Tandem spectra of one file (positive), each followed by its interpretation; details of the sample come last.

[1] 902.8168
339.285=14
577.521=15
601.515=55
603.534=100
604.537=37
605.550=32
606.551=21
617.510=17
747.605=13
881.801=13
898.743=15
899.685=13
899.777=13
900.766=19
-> Lipid: TG 54:3 (C57H104O6, [M+NH4]+). Sum composition; the individual chains are not resolved. Retention time: 12.1 min.
Annotated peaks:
- 617.510 = C39H69O5+
- 605.550 = C39H73O4+
- 603.534 = C39H71O4+
- 601.515 = C39H69O4+
- 577.521 = C37H69O4+

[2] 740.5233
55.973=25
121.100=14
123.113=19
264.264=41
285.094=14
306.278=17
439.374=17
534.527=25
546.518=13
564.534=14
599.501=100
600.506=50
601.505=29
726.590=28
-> Ion formula C41H75NO8P+; adduct and structure open. Class: Glycerophospholipids. Retention time: 12.1 min.
Annotated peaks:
- 599.501 = C39H67O4+
- 564.534 = C36H70NO3+
- 534.527 = C35H68NO2+
- 306.278 = C20H36NO+

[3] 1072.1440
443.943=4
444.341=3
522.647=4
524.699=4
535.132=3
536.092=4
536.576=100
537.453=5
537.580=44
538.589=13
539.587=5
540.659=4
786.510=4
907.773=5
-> No confident match or formula. Retention time: 12.3 min.

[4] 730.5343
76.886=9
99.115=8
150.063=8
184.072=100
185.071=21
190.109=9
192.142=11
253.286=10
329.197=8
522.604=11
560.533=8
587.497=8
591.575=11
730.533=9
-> phosphatidylcholine; PC 32:2; C40H76NO8P; [M+H]+. Retention time: 13.2 min.
Annotated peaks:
- 730.533 = precursor
- 184.072 = C5H15NO4P+

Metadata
Source given for the study: Pseudomonas aeruginosa group
MS platform: maXis
Study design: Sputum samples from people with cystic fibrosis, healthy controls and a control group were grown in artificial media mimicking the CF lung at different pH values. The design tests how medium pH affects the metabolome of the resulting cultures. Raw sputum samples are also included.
Material: sputum culture in artificial CF medium
Setting: pH 8.5
Study: WinCF pH Experiments
